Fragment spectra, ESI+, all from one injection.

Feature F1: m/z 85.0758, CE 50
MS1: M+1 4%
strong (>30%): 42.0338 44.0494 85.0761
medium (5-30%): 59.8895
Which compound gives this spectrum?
The ion is C4H9N2+. Eluted at 19.1 min.
Fragment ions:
42.0338 = C2H4N+ (loss of C2H5N)
44.0494 = C2H6N+ (loss of C2H3N)
85.0761 = precursor

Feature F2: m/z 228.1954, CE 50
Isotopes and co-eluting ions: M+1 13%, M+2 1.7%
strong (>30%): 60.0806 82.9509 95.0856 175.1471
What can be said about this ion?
The ion is C13H26NO2+. Eluted at 19.1 min.
Fragment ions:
60.0806 = C3H10N+
95.0856 = C7H11+
175.1471 = C13H19+ (loss of 2 H2O + NH3)

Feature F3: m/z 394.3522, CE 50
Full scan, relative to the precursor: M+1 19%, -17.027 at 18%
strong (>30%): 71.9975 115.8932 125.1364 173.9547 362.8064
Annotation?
Not annotated. Eluted at 19.1 min.

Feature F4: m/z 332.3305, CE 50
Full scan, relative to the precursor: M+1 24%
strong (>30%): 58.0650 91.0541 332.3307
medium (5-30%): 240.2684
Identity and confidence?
Benzyl-dimethyl-tetradecylammonium, CCCCCCCCCCCCCC[N+](C)(C)Cc1ccccc1 or a close isomer (C23H42N, [M]+). Class: Benzene and substituted derivatives. Eluted at 19.2 min.
Chance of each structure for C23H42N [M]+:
Benzyl-dimethyl-tetradecylammonium, CCCCCCCCCCCCCC[N+](C)(C)Cc1ccccc1 0.97
other 0.03
Fragment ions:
58.0650 = C3H8N+
91.0541 = C7H7+
240.2684 = C16H34N+ (loss of C7H8)
332.3307 = precursor

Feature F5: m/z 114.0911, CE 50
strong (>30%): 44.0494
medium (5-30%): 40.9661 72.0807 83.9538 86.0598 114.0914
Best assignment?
The ion is C6H12NO+. Eluted at 19.2 min.
Fragment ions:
44.0494 = C2H6N+ (loss of C4H6O)
72.0807 = C4H10N+ (loss of C2H2O)
86.0598 = C4H8NO+ (loss of C2H4)
114.0914 = precursor

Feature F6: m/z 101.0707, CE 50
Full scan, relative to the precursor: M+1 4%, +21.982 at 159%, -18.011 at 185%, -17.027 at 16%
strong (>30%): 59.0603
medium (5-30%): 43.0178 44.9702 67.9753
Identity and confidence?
The ion is C4H9N2O+. Eluted at 19.2 min.
Fragment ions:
43.0178 = C2H3O+ (loss of C2H6N2)
59.0603 = C2H7N2+ (loss of C2H2O)

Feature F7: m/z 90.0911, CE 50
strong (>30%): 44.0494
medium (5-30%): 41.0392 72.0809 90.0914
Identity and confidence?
Ion C4H12NO+, likely [M+H]+ of C4H11NO; structure open. Class: Organonitrogen compounds. Eluted at 19.2 min.
Chance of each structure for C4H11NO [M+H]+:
3-(methylamino)propan-1-ol, CNCCCO 0.30
Dimethylethanolamine, CN(C)CCO 0.28
other 0.42
Fragment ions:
41.0392 = C3H5+ (loss of CH7NO)
44.0494 = C2H6N+ (loss of C2H6O)
72.0809 = C4H10N+ (loss of H2O)
90.0914 = precursor

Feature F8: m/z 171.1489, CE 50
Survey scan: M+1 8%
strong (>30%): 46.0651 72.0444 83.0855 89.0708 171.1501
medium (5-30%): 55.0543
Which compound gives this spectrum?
3-Cyclohexyl-1,1-dimethylurea, CN(C)C(=O)NC1CCCCC1; C9H18N2O, [M+H]+. No standard was run. Class: Organic carbonic acids and derivatives. Eluted at 19.2 min.
Chance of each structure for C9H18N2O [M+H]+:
3-Cyclohexyl-1,1-dimethylurea, CN(C)C(=O)NC1CCCCC1 0.92
other 0.08
Fragment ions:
46.0651 = C2H8N+
55.0543 = C4H7+
72.0444 = C3H6NO+ (loss of C6H13N)
83.0855 = C6H11+ (*C1CCCCC1)
89.0708 = C3H9N2O+ (loss of C6H10)
171.1501 = precursor

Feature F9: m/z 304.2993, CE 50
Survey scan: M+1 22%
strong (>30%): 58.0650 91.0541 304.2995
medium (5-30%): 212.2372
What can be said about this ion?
The ion is C21H38N+. Class: Benzene and substituted derivatives. Eluted at 19.2 min.
Fragment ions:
58.0650 = C3H8N+
91.0541 = C7H7+
212.2372 = C14H30N+ (loss of C7H8)
304.2995 = precursor

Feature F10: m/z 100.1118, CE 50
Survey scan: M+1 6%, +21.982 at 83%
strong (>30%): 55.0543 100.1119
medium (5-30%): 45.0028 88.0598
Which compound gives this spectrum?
The ion is C6H14N+. Eluted at 19.2 min.
Fragment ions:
55.0543 = C4H7+ (loss of C2H7N)
100.1119 = precursor

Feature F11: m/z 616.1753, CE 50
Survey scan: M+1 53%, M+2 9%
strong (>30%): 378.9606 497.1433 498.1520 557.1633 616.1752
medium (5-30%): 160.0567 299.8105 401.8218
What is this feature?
Unassigned. Eluted at 19.2 min.

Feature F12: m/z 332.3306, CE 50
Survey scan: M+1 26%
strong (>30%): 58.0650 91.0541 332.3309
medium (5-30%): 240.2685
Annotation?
Benzyl-dimethyl-tetradecylammonium, CCCCCCCCCCCCCC[N+](C)(C)Cc1ccccc1 or a close isomer (C23H42N, [M]+). Class: Benzene and substituted derivatives. Eluted at 19.2 min.
Chance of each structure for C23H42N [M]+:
Benzyl-dimethyl-tetradecylammonium, CCCCCCCCCCCCCC[N+](C)(C)Cc1ccccc1 0.97
other 0.03
Fragment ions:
58.0650 = C3H8N+
91.0541 = C7H7+
240.2685 = C16H34N+ (loss of C7H8)
332.3309 = precursor

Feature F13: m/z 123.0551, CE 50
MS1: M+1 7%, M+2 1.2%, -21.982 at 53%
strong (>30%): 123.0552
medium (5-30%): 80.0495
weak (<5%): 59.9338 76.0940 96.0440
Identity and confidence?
Ion C6H7N2O+, likely [M+H]+ of C6H6N2O; structure open. Eluted at 19.2 min.
Chance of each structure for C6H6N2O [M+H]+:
Nicotinamide, NC(=O)c1cccnc1 0.30
Isonicotinamide, NC(=O)c1ccncc1 0.28
other 0.42
Fragment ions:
80.0495 = C5H6N+ (loss of HNCO)
96.0440 = C5H6NO+ (loss of HCN)
123.0552 = precursor

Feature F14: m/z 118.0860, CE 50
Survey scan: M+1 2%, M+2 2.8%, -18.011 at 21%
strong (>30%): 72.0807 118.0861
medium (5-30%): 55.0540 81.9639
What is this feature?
The ion is C5H12NO2+. Class: Carboxylic acids and derivatives. Eluted at 19.2 min.
Fragment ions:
55.0540 = C4H7+ (loss of CH5NO2)
72.0807 = C4H10N+ (loss of CH2O2)
118.0861 = precursor

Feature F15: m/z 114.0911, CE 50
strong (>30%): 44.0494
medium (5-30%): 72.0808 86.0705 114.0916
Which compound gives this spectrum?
The ion is C6H12NO+. Eluted at 19.3 min.
Fragment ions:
44.0494 = C2H6N+ (loss of C4H6O)
72.0808 = C4H10N+ (loss of C2H2O)
114.0916 = precursor

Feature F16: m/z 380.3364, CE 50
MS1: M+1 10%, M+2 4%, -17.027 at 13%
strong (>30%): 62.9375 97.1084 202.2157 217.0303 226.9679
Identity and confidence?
No confident match or formula. Eluted at 19.3 min.

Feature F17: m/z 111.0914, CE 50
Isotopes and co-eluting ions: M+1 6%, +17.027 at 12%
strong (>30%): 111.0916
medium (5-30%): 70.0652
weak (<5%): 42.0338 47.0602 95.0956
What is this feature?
The ion is C6H11N2+. Eluted at 19.3 min.
Fragment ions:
42.0338 = C2H4N+ (loss of C4H7N)
70.0652 = C4H8N+ (loss of C2H3N)
111.0916 = precursor

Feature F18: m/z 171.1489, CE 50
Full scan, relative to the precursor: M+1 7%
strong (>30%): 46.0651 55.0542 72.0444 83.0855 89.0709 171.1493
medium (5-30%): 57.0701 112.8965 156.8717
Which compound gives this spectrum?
3-Cyclohexyl-1,1-dimethylurea, CN(C)C(=O)NC1CCCCC1; C9H18N2O, [M+H]+. No standard was run. Class: Organic carbonic acids and derivatives. Eluted at 19.3 min.
Chance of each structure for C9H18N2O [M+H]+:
3-Cyclohexyl-1,1-dimethylurea, CN(C)C(=O)NC1CCCCC1 0.91
other 0.09
Fragment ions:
46.0651 = C2H8N+
55.0542 = C4H7+
57.0701 = C4H9+
72.0444 = C3H6NO+ (loss of C6H13N)
83.0855 = C6H11+ (*C1CCCCC1)
89.0709 = C3H9N2O+ (loss of C6H10)
171.1493 = precursor

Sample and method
Instrument: Thermo Orbitrap Exploris 240
Run type: pooled QC
Sample: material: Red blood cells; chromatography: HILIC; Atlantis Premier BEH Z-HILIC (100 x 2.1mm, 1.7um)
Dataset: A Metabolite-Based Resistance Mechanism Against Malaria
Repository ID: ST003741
